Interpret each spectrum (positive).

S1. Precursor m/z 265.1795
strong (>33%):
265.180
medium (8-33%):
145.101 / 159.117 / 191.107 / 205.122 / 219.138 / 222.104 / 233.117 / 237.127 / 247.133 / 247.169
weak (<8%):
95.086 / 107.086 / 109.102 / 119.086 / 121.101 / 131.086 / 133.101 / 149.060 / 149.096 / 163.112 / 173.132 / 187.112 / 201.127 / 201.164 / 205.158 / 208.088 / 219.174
The ion is C16H25O3+. Observed at 9.6 min.
Peak formulas, by exact mass: 265.180: precursor | 247.169: C16H23O2+ (H2O lost) | 219.174: C15H23O+ (CH2O2 lost) | 219.138: C14H19O2+ (C2H6O lost) | 205.158: C14H21O+ (C2H4O2 lost) | 205.122: C13H17O2+ (C3H8O lost) | 201.164: C15H21+ (CH2O2 + H2O lost) | 201.127: C14H17O+ (C2H8O2 lost) | 191.107: C12H15O2+ (C4H10O lost) | 187.112: C13H15O+ (C3H10O2 lost) | 173.132: C13H17+ (C3H8O3 lost) | 163.112: C11H15O+ | 159.117: C12H15+ | 149.096: C10H13O+ | 149.060: C9H9O2+ | 131.086: C10H11+ | 119.086: C9H11+ | 109.102: C8H13+ | 107.086: C8H11+ | 95.086: C7H11+

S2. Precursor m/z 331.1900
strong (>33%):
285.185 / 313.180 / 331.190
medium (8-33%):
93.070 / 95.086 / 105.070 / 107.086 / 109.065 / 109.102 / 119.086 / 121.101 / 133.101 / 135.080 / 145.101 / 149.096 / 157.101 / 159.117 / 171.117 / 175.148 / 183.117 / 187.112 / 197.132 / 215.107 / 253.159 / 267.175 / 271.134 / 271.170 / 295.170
The ion is C20H27O4+. Observed at 9.6 min.
Peak formulas, by exact mass: 331.190: precursor | 313.180: C20H25O3+ (H2O lost) | 295.170: C20H23O2+ (2 H2O lost) | 285.185: C19H25O2+ (CH2O2 lost) | 271.170: C18H23O2+ (C2H4O2 lost) | 271.134: C17H19O3+ (C3H8O lost) | 267.175: C19H23O+ (CH2O2 + H2O lost) | 253.159: C18H21O+ (C2H6O3 lost) | 215.107: C14H15O2+ | 197.132: C15H17+ | 187.112: C13H15O+ | 183.117: C14H15+ | 175.148: C13H19+ | 171.117: C13H15+ | 159.117: C12H15+ | 157.101: C12H13+ | 149.096: C10H13O+ | 119.086: C9H11+ | 109.102: C8H13+ | 109.065: C7H9O+ | 107.086: C8H11+ | 105.070: C8H9+ | 95.086: C7H11+ | 93.070: C7H9+

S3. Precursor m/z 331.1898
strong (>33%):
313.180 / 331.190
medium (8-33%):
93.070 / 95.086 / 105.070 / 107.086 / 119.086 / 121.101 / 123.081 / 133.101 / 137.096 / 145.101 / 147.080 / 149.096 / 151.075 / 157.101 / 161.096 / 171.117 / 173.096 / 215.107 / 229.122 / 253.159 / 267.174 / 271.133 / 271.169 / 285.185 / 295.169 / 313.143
The ion is C20H27O4+. Observed at 9.5 min.
Peak formulas, by exact mass: 331.190: precursor | 313.180: C20H25O3+ (H2O lost) | 295.169: C20H23O2+ (2 H2O lost) | 285.185: C19H25O2+ (CH2O2 lost) | 271.169: C18H23O2+ (C2H4O2 lost) | 271.133: C17H19O3+ (C3H8O lost) | 267.174: C19H23O+ (CH2O2 + H2O lost) | 253.159: C18H21O+ (C2H6O3 lost) | 229.122: C15H17O2+ | 215.107: C14H15O2+ | 171.117: C13H15+ | 157.101: C12H13+ | 151.075: C9H11O2+ | 149.096: C10H13O+ | 147.080: C10H11O+ | 137.096: C9H13O+ | 119.086: C9H11+ | 107.086: C8H11+ | 105.070: C8H9+ | 95.086: C7H11+ | 93.070: C7H9+

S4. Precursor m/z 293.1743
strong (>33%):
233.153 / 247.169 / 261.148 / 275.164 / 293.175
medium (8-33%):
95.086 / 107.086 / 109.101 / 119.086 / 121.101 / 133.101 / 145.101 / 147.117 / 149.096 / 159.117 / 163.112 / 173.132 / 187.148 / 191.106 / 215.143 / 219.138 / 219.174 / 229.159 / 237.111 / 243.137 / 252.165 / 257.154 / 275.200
The ion is C17H25O4+. Observed at 9.5 min.
Peak formulas, by exact mass: 293.175: precursor | 275.164: C17H23O3+ (H2O lost) | 261.148: C16H21O3+ (CH4O lost) | 257.154: C17H21O2+ (2 H2O lost) | 247.169: C16H23O2+ (CH2O2 lost) | 243.137: C16H19O2+ (CH6O2 lost) | 237.111: C13H17O4+ (C4H8 lost) | 233.153: C15H21O2+ (C2H4O2 lost) | 229.159: C16H21O+ (CH2O2 + H2O lost) | 219.174: C15H23O+ (C2H2O3 lost) | 219.138: C14H19O2+ (C3H6O2 lost) | 215.143: C15H19O+ (C2H6O3 lost) | 191.106: C12H15O2+ | 187.148: C14H19+ | 173.132: C13H17+ | 163.112: C11H15O+ | 159.117: C12H15+ | 149.096: C10H13O+ | 147.117: C11H15+ | 119.086: C9H11+ | 109.101: C8H13+ | 107.086: C8H11+ | 95.086: C7H11+

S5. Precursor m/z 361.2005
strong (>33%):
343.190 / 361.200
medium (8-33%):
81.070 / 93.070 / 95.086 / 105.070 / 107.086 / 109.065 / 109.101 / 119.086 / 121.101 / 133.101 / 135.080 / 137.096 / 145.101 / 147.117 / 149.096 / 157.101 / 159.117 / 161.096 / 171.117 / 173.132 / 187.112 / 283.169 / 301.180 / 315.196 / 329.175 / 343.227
The ion is C21H29O5+. Observed at 9.5 min.
Peak formulas, by exact mass: 361.200: precursor | 343.190: C21H27O4+ (H2O lost) | 329.175: C20H25O4+ (CH4O lost) | 315.196: C20H27O3+ (CH2O2 lost) | 301.180: C19H25O3+ (C2H4O2 lost) | 283.169: C19H23O2+ (C2H6O3 lost) | 187.112: C13H15O+ | 173.132: C13H17+ | 171.117: C13H15+ | 159.117: C12H15+ | 157.101: C12H13+ | 149.096: C10H13O+ | 147.117: C11H15+ | 137.096: C9H13O+ | 119.086: C9H11+ | 109.101: C8H13+ | 109.065: C7H9O+ | 107.086: C8H11+ | 105.070: C8H9+ | 95.086: C7H11+ | 93.070: C7H9+ | 81.070: C6H9+

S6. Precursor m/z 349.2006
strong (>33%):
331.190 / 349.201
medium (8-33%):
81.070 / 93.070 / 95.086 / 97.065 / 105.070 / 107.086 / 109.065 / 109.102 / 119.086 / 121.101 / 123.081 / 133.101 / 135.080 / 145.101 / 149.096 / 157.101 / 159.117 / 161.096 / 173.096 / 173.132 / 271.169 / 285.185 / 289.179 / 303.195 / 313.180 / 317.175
The ion is C20H29O5+. Observed at 9.6 min.
Peak formulas, by exact mass: 349.201: precursor | 331.190: C20H27O4+ (H2O lost) | 317.175: C19H25O4+ (CH4O lost) | 313.180: C20H25O3+ (2 H2O lost) | 303.195: C19H27O3+ (CH2O2 lost) | 289.179: C18H25O3+ (C2H4O2 lost) | 285.185: C19H25O2+ (CH2O2 + H2O lost) | 271.169: C18H23O2+ (C2H6O3 lost) | 173.132: C13H17+ | 159.117: C12H15+ | 157.101: C12H13+ | 149.096: C10H13O+ | 119.086: C9H11+ | 109.102: C8H13+ | 109.065: C7H9O+ | 107.086: C8H11+ | 105.070: C8H9+ | 97.065: C6H9O+ | 95.086: C7H11+ | 93.070: C7H9+ | 81.070: C6H9+

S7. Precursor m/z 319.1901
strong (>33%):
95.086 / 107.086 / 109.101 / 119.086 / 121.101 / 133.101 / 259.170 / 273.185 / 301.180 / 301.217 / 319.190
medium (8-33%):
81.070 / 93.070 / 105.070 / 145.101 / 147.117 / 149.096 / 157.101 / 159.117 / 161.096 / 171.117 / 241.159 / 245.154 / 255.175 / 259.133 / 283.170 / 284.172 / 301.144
The ion is C19H27O4+. Observed at 9.6 min.
Peak formulas, by exact mass: 319.190: precursor | 301.180: C19H25O3+ (H2O lost) | 283.170: C19H23O2+ (2 H2O lost) | 273.185: C18H25O2+ (CH2O2 lost) | 259.170: C17H23O2+ (C2H4O2 lost) | 259.133: C16H19O3+ (C3H8O lost) | 255.175: C18H23O+ (CH2O2 + H2O lost) | 245.154: C16H21O2+ (C3H6O2 lost) | 241.159: C17H21O+ (C2H6O3 lost) | 171.117: C13H15+ | 159.117: C12H15+ | 157.101: C12H13+ | 149.096: C10H13O+ | 147.117: C11H15+ | 119.086: C9H11+ | 109.101: C8H13+ | 107.086: C8H11+ | 105.070: C8H9+ | 95.086: C7H11+ | 93.070: C7H9+ | 81.070: C6H9+

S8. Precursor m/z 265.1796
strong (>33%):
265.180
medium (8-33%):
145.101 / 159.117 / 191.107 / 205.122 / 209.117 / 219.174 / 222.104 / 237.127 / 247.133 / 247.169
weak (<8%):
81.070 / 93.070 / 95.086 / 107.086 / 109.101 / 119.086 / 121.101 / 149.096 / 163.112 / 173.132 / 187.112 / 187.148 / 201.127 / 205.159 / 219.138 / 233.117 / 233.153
The ion is C16H25O3+. Observed at 9.7 min.
Peak formulas, by exact mass: 265.180: precursor | 247.169: C16H23O2+ (H2O lost) | 233.153: C15H21O2+ (CH4O lost) | 219.174: C15H23O+ (CH2O2 lost) | 219.138: C14H19O2+ (C2H6O lost) | 209.117: C12H17O3+ (C4H8 lost) | 205.159: C14H21O+ (C2H4O2 lost) | 205.122: C13H17O2+ (C3H8O lost) | 201.127: C14H17O+ (C2H8O2 lost) | 191.107: C12H15O2+ (C4H10O lost) | 187.148: C14H19+ (C2H6O3 lost) | 187.112: C13H15O+ (C3H10O2 lost) | 173.132: C13H17+ (C3H8O3 lost) | 163.112: C11H15O+ | 159.117: C12H15+ | 149.096: C10H13O+ | 119.086: C9H11+ | 109.101: C8H13+ | 107.086: C8H11+ | 95.086: C7H11+ | 93.070: C7H9+ | 81.070: C6H9+

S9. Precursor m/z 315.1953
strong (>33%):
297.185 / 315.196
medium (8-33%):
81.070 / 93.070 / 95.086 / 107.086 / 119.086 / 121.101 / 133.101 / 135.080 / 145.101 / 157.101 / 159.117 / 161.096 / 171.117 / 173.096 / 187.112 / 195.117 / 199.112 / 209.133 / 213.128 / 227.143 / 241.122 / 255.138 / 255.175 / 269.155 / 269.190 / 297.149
The ion is C20H27O3+. Observed at 9.7 min.
Peak formulas, by exact mass: 315.196: precursor | 297.185: C20H25O2+ (H2O lost) | 269.190: C19H25O+ (CH2O2 lost) | 269.155: C18H21O2+ (C2H6O lost) | 255.175: C18H23O+ (C2H4O2 lost) | 255.138: C17H19O2+ (C3H8O lost) | 241.122: C16H17O2+ (C4H10O lost) | 227.143: C16H19O+ (C4H8O2 lost) | 213.128: C15H17O+ | 209.133: C16H17+ | 199.112: C14H15O+ | 195.117: C15H15+ | 187.112: C13H15O+ | 171.117: C13H15+ | 159.117: C12H15+ | 157.101: C12H13+ | 119.086: C9H11+ | 107.086: C8H11+ | 95.086: C7H11+ | 93.070: C7H9+ | 81.070: C6H9+

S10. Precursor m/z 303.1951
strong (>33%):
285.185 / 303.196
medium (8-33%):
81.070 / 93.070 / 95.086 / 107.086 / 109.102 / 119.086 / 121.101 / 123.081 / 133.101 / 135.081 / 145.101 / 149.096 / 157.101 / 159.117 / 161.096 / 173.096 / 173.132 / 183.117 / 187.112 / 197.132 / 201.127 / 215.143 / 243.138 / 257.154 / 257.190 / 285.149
The ion is C19H27O3+. Observed at 9.5 min.
Peak formulas, by exact mass: 303.196: precursor | 285.185: C19H25O2+ (H2O lost) | 257.190: C18H25O+ (CH2O2 lost) | 257.154: C17H21O2+ (C2H6O lost) | 243.138: C16H19O2+ (C3H8O lost) | 215.143: C15H19O+ (C4H8O2 lost) | 201.127: C14H17O+ | 197.132: C15H17+ | 187.112: C13H15O+ | 183.117: C14H15+ | 173.132: C13H17+ | 159.117: C12H15+ | 157.101: C12H13+ | 149.096: C10H13O+ | 119.086: C9H11+ | 109.102: C8H13+ | 107.086: C8H11+ | 95.086: C7H11+ | 93.070: C7H9+ | 81.070: C6H9+

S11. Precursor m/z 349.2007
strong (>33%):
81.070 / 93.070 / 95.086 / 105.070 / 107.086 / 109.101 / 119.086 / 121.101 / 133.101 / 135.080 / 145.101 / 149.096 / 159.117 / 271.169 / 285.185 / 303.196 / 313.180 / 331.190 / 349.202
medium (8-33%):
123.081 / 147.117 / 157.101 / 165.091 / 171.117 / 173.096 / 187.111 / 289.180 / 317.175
C20H29O5+; most likely C20H28O5 as [M+H]+. No structure assigned. Observed at 9.5 min.
Peak formulas, by exact mass: 349.202: precursor | 331.190: C20H27O4+ (H2O lost) | 317.175: C19H25O4+ (CH4O lost) | 313.180: C20H25O3+ (2 H2O lost) | 303.196: C19H27O3+ (CH2O2 lost) | 289.180: C18H25O3+ (C2H4O2 lost) | 285.185: C19H25O2+ (CH2O2 + H2O lost) | 271.169: C18H23O2+ (C2H6O3 lost) | 187.111: C13H15O+ | 171.117: C13H15+ | 165.091: C10H13O2+ | 159.117: C12H15+ | 157.101: C12H13+ | 149.096: C10H13O+ | 147.117: C11H15+ | 119.086: C9H11+ | 109.101: C8H13+ | 107.086: C8H11+ | 105.070: C8H9+ | 95.086: C7H11+ | 93.070: C7H9+ | 81.070: C6H9+

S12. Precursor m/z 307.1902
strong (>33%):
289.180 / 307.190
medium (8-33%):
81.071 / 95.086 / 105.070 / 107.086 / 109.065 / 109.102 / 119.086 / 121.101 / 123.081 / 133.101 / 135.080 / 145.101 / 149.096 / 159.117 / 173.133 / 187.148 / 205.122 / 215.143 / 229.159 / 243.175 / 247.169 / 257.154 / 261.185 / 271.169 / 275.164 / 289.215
The ion is C18H27O4+. Observed at 9.7 min.
Peak formulas, by exact mass: 307.190: precursor | 289.180: C18H25O3+ (H2O lost) | 275.164: C17H23O3+ (CH4O lost) | 271.169: C18H23O2+ (2 H2O lost) | 261.185: C17H25O2+ (CH2O2 lost) | 257.154: C17H21O2+ (CH6O2 lost) | 247.169: C16H23O2+ (C2H4O2 lost) | 243.175: C17H23O+ (CH2O2 + H2O lost) | 229.159: C16H21O+ (C2H6O3 lost) | 215.143: C15H19O+ (C3H8O3 lost) | 205.122: C13H17O2+ | 187.148: C14H19+ | 173.133: C13H17+ | 159.117: C12H15+ | 149.096: C10H13O+ | 119.086: C9H11+ | 109.102: C8H13+ | 109.065: C7H9O+ | 107.086: C8H11+ | 105.070: C8H9+ | 95.086: C7H11+ | 81.071: C6H9+

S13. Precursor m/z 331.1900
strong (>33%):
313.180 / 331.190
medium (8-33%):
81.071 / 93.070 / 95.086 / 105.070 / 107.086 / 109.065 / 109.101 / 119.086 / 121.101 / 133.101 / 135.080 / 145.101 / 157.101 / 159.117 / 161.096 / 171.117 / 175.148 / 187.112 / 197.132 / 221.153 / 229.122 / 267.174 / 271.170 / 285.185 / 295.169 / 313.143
The ion is C20H27O4+. Observed at 9.7 min.
Peak formulas, by exact mass: 331.190: precursor | 313.180: C20H25O3+ (H2O lost) | 295.169: C20H23O2+ (2 H2O lost) | 285.185: C19H25O2+ (CH2O2 lost) | 271.170: C18H23O2+ (C2H4O2 lost) | 267.174: C19H23O+ (CH2O2 + H2O lost) | 229.122: C15H17O2+ | 221.153: C14H21O2+ | 197.132: C15H17+ | 187.112: C13H15O+ | 175.148: C13H19+ | 171.117: C13H15+ | 159.117: C12H15+ | 157.101: C12H13+ | 119.086: C9H11+ | 109.101: C8H13+ | 109.065: C7H9O+ | 107.086: C8H11+ | 105.070: C8H9+ | 95.086: C7H11+ | 93.070: C7H9+ | 81.071: C6H9+

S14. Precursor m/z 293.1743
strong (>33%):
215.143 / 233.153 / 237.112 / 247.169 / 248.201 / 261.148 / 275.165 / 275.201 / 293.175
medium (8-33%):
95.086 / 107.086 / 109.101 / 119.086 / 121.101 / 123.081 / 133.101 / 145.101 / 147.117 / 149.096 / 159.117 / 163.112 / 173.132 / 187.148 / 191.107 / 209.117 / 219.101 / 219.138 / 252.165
The ion is C17H25O4+. Observed at 9.6 min.
Peak formulas, by exact mass: 293.175: precursor | 275.165: C17H23O3+ (H2O lost) | 261.148: C16H21O3+ (CH4O lost) | 247.169: C16H23O2+ (CH2O2 lost) | 237.112: C13H17O4+ (C4H8 lost) | 233.153: C15H21O2+ (C2H4O2 lost) | 219.138: C14H19O2+ (C3H6O2 lost) | 219.101: C13H15O3+ (C4H10O lost) | 215.143: C15H19O+ (C2H6O3 lost) | 209.117: C12H17O3+ (C5H8O lost) | 191.107: C12H15O2+ | 187.148: C14H19+ | 173.132: C13H17+ | 163.112: C11H15O+ | 159.117: C12H15+ | 149.096: C10H13O+ | 147.117: C11H15+ | 119.086: C9H11+ | 109.101: C8H13+ | 107.086: C8H11+ | 95.086: C7H11+

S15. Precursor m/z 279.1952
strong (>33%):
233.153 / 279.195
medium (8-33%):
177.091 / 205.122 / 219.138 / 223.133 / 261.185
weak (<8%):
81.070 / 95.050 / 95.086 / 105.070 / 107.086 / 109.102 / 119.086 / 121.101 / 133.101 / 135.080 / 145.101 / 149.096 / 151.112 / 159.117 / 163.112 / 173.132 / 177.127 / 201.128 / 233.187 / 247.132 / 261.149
C17H27O3+; most likely C17H26O3 as [M+H]+. No structure assigned. Observed at 9.5 min.
Peak formulas, by exact mass: 279.195: precursor | 261.185: C17H25O2+ (H2O lost) | 233.153: C15H21O2+ (C2H6O lost) | 223.133: C13H19O3+ (C4H8 lost) | 219.138: C14H19O2+ (C3H8O lost) | 205.122: C13H17O2+ (C4H10O lost) | 201.128: C14H17O+ (C3H10O2 lost) | 177.127: C12H17O+ | 177.091: C11H13O2+ | 173.132: C13H17+ | 163.112: C11H15O+ | 159.117: C12H15+ | 151.112: C10H15O+ | 149.096: C10H13O+ | 119.086: C9H11+ | 109.102: C8H13+ | 107.086: C8H11+ | 105.070: C8H9+ | 95.086: C7H11+ | 95.050: C6H7O+ | 81.070: C6H9+

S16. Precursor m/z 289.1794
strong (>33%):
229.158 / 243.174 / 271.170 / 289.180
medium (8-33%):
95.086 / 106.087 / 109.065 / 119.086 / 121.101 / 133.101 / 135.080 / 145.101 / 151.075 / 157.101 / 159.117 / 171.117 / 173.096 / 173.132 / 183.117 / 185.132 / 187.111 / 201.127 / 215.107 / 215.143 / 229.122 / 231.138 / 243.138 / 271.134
The ion is C18H25O3+. Observed at 9.6 min.
Peak formulas, by exact mass: 289.180: precursor | 271.170: C18H23O2+ (H2O lost) | 243.174: C17H23O+ (CH2O2 lost) | 243.138: C16H19O2+ (C2H6O lost) | 231.138: C15H19O2+ (C3H6O lost) | 229.158: C16H21O+ (C2H4O2 lost) | 229.122: C15H17O2+ (C3H8O lost) | 215.143: C15H19O+ (C3H6O2 lost) | 215.107: C14H15O2+ (C4H10O lost) | 201.127: C14H17O+ (C4H8O2 lost) | 187.111: C13H15O+ | 185.132: C14H17+ | 183.117: C14H15+ | 173.132: C13H17+ | 171.117: C13H15+ | 159.117: C12H15+ | 157.101: C12H13+ | 151.075: C9H11O2+ | 119.086: C9H11+ | 109.065: C7H9O+ | 95.086: C7H11+

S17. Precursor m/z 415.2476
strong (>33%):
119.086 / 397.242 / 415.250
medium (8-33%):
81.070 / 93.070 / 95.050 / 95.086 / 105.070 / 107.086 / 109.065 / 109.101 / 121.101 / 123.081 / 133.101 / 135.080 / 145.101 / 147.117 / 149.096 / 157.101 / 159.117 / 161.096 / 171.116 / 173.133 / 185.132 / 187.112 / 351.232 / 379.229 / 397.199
The ion is C25H35O5+. Observed at 9.7 min.
Peak formulas, by exact mass: 415.250: precursor | 351.232: C24H31O2+ (CH2O2 + H2O lost) | 187.112: C13H15O+ | 185.132: C14H17+ | 173.133: C13H17+ | 171.116: C13H15+ | 159.117: C12H15+ | 157.101: C12H13+ | 149.096: C10H13O+ | 147.117: C11H15+ | 119.086: C9H11+ | 109.101: C8H13+ | 109.065: C7H9O+ | 107.086: C8H11+ | 105.070: C8H9+ | 95.086: C7H11+ | 95.050: C6H7O+ | 93.070: C7H9+ | 81.070: C6H9+

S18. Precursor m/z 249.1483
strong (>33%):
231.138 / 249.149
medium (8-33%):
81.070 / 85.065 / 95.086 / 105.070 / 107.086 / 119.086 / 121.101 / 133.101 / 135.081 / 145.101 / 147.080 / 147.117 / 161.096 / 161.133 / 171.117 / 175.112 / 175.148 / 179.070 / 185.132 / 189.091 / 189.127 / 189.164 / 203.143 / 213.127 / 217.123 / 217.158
C15H21O3+; most likely C15H20O3 as [M+H]+. No structure assigned. Observed at 9.7 min.
Peak formulas, by exact mass: 249.149: precursor | 231.138: C15H19O2+ (H2O lost) | 217.123: C14H17O2+ (CH4O lost) | 213.127: C15H17O+ (2 H2O lost) | 203.143: C14H19O+ (CH2O2 lost) | 189.127: C13H17O+ (C2H4O2 lost) | 189.091: C12H13O2+ (C3H8O lost) | 185.132: C14H17+ (CH2O2 + H2O lost) | 179.070: C10H11O3+ (C5H10 lost) | 175.148: C13H19+ (C2H2O3 lost) | 175.112: C12H15O+ (C3H6O2 lost) | 171.117: C13H15+ (C2H6O3 lost) | 161.133: C12H17+ (C3H4O3 lost) | 147.117: C11H15+ | 147.080: C10H11O+ | 119.086: C9H11+ | 107.086: C8H11+ | 105.070: C8H9+ | 95.086: C7H11+ | 85.065: C5H9O+ | 81.070: C6H9+

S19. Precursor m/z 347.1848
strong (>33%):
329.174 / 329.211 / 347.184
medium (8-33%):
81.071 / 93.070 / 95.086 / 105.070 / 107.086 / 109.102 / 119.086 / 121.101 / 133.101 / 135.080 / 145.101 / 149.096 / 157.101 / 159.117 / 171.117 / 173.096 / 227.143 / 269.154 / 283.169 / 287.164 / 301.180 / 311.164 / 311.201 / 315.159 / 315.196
The ion is C20H27O5+. Observed at 9.5 min.
Peak formulas, by exact mass: 347.184: precursor | 329.174: C20H25O4+ (H2O lost) | 315.159: C19H23O4+ (CH4O lost) | 311.164: C20H23O3+ (2 H2O lost) | 301.180: C19H25O3+ (CH2O2 lost) | 287.164: C18H23O3+ (C2H4O2 lost) | 283.169: C19H23O2+ (CH2O2 + H2O lost) | 269.154: C18H21O2+ (C2H6O3 lost) | 227.143: C16H19O+ | 171.117: C13H15+ | 159.117: C12H15+ | 157.101: C12H13+ | 149.096: C10H13O+ | 119.086: C9H11+ | 109.102: C8H13+ | 107.086: C8H11+ | 105.070: C8H9+ | 95.086: C7H11+ | 93.070: C7H9+ | 81.071: C6H9+

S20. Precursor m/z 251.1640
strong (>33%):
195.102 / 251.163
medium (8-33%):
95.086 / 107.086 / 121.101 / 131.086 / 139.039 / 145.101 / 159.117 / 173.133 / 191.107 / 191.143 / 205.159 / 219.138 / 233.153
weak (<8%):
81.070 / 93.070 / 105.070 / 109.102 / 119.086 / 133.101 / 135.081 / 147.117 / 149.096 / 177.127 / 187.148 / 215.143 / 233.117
C15H23O3+; most likely C15H22O3 as [M+H]+. No structure assigned. Observed at 9.6 min.
Peak formulas, by exact mass: 251.163: precursor | 233.153: C15H21O2+ (H2O lost) | 219.138: C14H19O2+ (CH4O lost) | 215.143: C15H19O+ (2 H2O lost) | 205.159: C14H21O+ (CH2O2 lost) | 195.102: C11H15O3+ (C4H8 lost) | 191.143: C13H19O+ (C2H4O2 lost) | 191.107: C12H15O2+ (C3H8O lost) | 187.148: C14H19+ (CH2O2 + H2O lost) | 177.127: C12H17O+ (C3H6O2 lost) | 173.133: C13H17+ (C2H6O3 lost) | 159.117: C12H15+ (C3H8O3 lost) | 149.096: C10H13O+ | 147.117: C11H15+ | 139.039: C7H7O3+ | 131.086: C10H11+ | 119.086: C9H11+ | 109.102: C8H13+ | 107.086: C8H11+ | 105.070: C8H9+ | 95.086: C7H11+ | 93.070: C7H9+ | 81.070: C6H9+

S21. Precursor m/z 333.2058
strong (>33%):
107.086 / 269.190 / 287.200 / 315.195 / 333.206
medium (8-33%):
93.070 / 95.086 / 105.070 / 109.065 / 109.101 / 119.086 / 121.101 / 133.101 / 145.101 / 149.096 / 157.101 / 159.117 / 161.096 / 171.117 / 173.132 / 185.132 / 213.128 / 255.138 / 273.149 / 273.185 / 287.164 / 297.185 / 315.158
Level 3: related to the [M+H]+ ion of 3,8,12,16-tetramethyl-7,18-dioxatricyclo[13.3.0.06,8]octadeca-2,11,15-trien-17-one, CC1=CCCC2(C)OC2CCC(C)=CC2OC(=O)C(C)=C2CC1, with +O (+15.9949 Da). 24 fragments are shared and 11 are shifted. So [M+H]+ of C20H28O4. The scaffold is a hypothesis. Observed at 9.5 min.
Peak formulas, by exact mass: 333.206: precursor | 315.195: C20H27O3+ (H2O lost) | 297.185: C20H25O2+ (2 H2O lost) | 287.200: C19H27O2+ (CH2O2 lost) | 273.185: C18H25O2+ (C2H4O2 lost) | 269.190: C19H25O+ (CH2O2 + H2O lost) | 255.138: C17H19O2+ (C3H10O2 lost) | 213.128: C15H17O+ | 185.132: C14H17+ | 173.132: C13H17+ | 171.117: C13H15+ | 159.117: C12H15+ | 157.101: C12H13+ | 149.096: C10H13O+ | 119.086: C9H11+ | 109.101: C8H13+ | 109.065: C7H9O+ | 107.086: C8H11+ | 105.070: C8H9+ | 95.086: C7H11+ | 93.070: C7H9+

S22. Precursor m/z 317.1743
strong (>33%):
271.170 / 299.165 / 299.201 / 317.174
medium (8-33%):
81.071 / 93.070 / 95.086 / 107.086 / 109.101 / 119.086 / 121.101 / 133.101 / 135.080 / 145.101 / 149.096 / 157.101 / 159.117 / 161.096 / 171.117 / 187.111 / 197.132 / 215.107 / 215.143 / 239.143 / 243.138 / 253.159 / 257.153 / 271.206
The ion is C19H25O4+. Observed at 9.5 min.
Peak formulas, by exact mass: 317.174: precursor | 299.165: C19H23O3+ (H2O lost) | 271.170: C18H23O2+ (CH2O2 lost) | 257.153: C17H21O2+ (C2H4O2 lost) | 253.159: C18H21O+ (CH2O2 + H2O lost) | 243.138: C16H19O2+ (C3H6O2 lost) | 239.143: C17H19O+ (C2H6O3 lost) | 215.143: C15H19O+ | 215.107: C14H15O2+ | 197.132: C15H17+ | 187.111: C13H15O+ | 171.117: C13H15+ | 159.117: C12H15+ | 157.101: C12H13+ | 149.096: C10H13O+ | 119.086: C9H11+ | 109.101: C8H13+ | 107.086: C8H11+ | 95.086: C7H11+ | 93.070: C7H9+ | 81.071: C6H9+

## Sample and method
Source given for the study: environmental samples
Acquired on: Q Exactive
Preparation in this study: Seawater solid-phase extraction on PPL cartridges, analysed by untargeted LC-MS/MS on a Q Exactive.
Material: coastal sea water DOM
Extract: PPL solid-phase extraction
Data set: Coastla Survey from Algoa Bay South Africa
